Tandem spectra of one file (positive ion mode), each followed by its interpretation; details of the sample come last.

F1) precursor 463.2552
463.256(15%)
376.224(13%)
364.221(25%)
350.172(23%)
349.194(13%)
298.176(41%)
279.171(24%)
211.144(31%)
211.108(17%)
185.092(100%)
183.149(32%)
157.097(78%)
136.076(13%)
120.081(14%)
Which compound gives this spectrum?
C23H35N4O6+; most likely C23H34N4O6 as [M+H]+. No structure assigned. Likely class: Polypeptides. Estimated probability 0.99. Retention 2.9 min.
Peaks: 463.256: C23H35N4O6+ precursor; 376.224: C20H30N3O4+ (loss of C3H5NO2); 350.172: C17H24N3O5+; 298.176: C14H24N3O4+; 279.171: C15H23N2O3+; 211.144: C11H19N2O2+; 211.108: C10H15N2O3+; 185.092: C8H13N2O3+; 183.149: C10H19N2O+; 157.097: C7H13N2O2+; 136.076: C8H10NO+; 120.081: C8H10N+

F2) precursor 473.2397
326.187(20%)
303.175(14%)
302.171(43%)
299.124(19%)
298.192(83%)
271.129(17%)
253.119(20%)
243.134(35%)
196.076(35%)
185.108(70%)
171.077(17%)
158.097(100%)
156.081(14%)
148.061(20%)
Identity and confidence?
C24H33N4O6+; most likely C24H32N4O6 as [M+H]+. No structure assigned. Estimated probability 0.94. Retention 2.9 min.
Peaks: 326.187: C19H24N3O2+; 302.171: C13H24N3O5+; 299.124: C13H19N2O6+; 298.192: C18H24N3O+; 271.129: C12H19N2O5+; 253.119: C12H17N2O4+; 243.134: C11H19N2O4+; 196.076: C13H10NO+; 185.108: C12H13N2+; 171.077: C7H11N2O3+; 158.097: C11H12N+; 156.081: C11H10N+; 148.061: C5H10NO4+

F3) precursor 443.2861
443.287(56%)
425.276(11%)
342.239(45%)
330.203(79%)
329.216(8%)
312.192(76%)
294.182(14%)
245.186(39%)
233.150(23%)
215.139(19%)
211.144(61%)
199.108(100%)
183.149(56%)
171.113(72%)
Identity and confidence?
C21H39N4O6+; most likely C21H38N4O6 as [M+H]+. No structure assigned. Estimated probability 0.99. Retention 2.8 min.
Peaks: 443.287: C21H39N4O6+ precursor; 425.276: C21H37N4O5+ (loss of H2O); 342.239: C17H32N3O4+; 330.203: C15H28N3O5+; 312.192: C15H26N3O4+; 294.182: C15H24N3O3+; 245.186: C12H25N2O3+; 233.150: C10H21N2O4+; 215.139: C10H19N2O3+; 211.144: C11H19N2O2+; 199.108: C9H15N2O3+; 183.149: C10H19N2O+; 171.113: C8H15N2O2+

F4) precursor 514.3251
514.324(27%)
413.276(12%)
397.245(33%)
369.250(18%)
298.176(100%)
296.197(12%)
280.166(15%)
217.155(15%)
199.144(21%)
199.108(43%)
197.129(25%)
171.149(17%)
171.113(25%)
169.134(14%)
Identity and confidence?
C24H44N5O7+; most likely C24H43N5O7 as [M+H]+. No structure assigned. Estimated probability 0.97. Retention 2.9 min.
Candidates for C24H43N5O7 [M+H]+, with the chance of each: CC(C)C(NC(=O)C(NC(=O)C(NC(=O)C1CCCN1C(=O)C(N)C(C)O)C(C)C)C(C)C)C(=O)O (in silico), p=0.11; something else, p=0.89
Peaks: 514.324: C24H44N5O7+ precursor; 413.276: C20H37N4O5+; 397.245: C19H33N4O5+; 369.250: C18H33N4O4+; 298.176: C14H24N3O4+; 296.197: C15H26N3O3+; 280.166: C14H22N3O3+; 217.155: C10H21N2O3+; 199.144: C10H19N2O2+; 199.108: C9H15N2O3+; 197.129: C10H17N2O2+; 171.149: C9H19N2O+; 171.113: C8H15N2O2+; 169.134: C9H17N2O+

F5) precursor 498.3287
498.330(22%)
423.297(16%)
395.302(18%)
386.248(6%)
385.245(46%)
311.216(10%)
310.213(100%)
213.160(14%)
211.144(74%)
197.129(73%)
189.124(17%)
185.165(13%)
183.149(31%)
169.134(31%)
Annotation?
C24H44N5O6+; most likely C24H43N5O6 as [M+H]+. No structure assigned. Estimated probability 1.00. Retention 2.8 min.
Peaks: 498.330: C24H44N5O6+ precursor; 423.297: C22H39N4O4+ (loss of C2H5NO2); 395.302: C21H39N4O3+; 385.245: C18H33N4O5+; 310.213: C16H28N3O3+; 213.160: C11H21N2O2+; 211.144: C11H19N2O2+; 197.129: C10H17N2O2+; 189.124: C8H17N2O3+; 185.165: C10H21N2O+; 183.149: C10H19N2O+; 169.134: C9H17N2O+

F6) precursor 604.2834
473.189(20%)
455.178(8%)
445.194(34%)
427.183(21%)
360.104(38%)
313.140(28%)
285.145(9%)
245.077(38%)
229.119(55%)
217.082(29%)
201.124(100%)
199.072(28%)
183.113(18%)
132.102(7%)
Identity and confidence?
C25H42N5O12+; most likely C25H41N5O12 as [M+H]+. No structure assigned. Estimated probability 1.00. Retention 2.9 min.
Peaks: 473.189: C19H29N4O10+; 455.178: C19H27N4O9+; 445.194: C18H29N4O9+; 360.104: C13H18N3O9+; 313.140: C14H21N2O6+; 285.145: C13H21N2O5+; 245.077: C9H13N2O6+; 229.119: C10H17N2O4+; 217.082: C8H13N2O5+; 201.124: C9H17N2O3+; 199.072: C8H11N2O4+; 183.113: C9H15N2O2+; 132.102: C6H14NO2+

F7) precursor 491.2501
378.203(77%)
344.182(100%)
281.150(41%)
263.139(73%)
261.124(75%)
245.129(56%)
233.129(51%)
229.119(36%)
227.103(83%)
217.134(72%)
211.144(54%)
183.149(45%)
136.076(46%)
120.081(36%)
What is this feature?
C24H35N4O7+; most likely C24H34N4O7 as [M+H]+. No structure assigned. Estimated probability 0.97. Retention 2.9 min.
Peaks: 378.203: C19H28N3O5+; 344.182: C15H26N3O6+; 281.150: C14H21N2O4+; 263.139: C14H19N2O3+; 261.124: C14H17N2O3+; 245.129: C14H17N2O2+; 233.129: C13H17N2O2+; 229.119: C10H17N2O4+; 227.103: C10H15N2O4+; 217.134: C13H17N2O+; 211.144: C11H19N2O2+; 183.149: C10H19N2O+; 136.076: C8H10NO+; 120.081: C8H10N+

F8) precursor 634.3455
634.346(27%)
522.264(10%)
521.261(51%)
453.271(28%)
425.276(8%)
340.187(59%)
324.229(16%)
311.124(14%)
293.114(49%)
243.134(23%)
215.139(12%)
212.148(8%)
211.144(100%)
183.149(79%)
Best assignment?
C31H48N5O9+; most likely C31H47N5O9 as [M+H]+. No structure assigned. Estimated probability 0.95. Retention 2.9 min.
Peaks: 634.346: C31H48N5O9+ precursor; 521.261: C25H37N4O8+; 453.271: C22H37N4O6+; 340.187: C16H26N3O5+; 324.229: C17H30N3O3+; 311.124: C14H19N2O6+; 293.114: C14H17N2O5+; 243.134: C11H19N2O4+; 215.139: C10H19N2O3+; 211.144: C11H19N2O2+; 183.149: C10H19N2O+

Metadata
Organism or sample type: Pseudomonas sp. GM24
Mass spectrometer: Q Exactive
Method: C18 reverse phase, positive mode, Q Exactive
Strain: Pseudomonas sp. GM24
Material: culture supernatant
Extract: methanol-water (1:1)
Medium: R2A
Title: Populus trees 153 microbial isolates
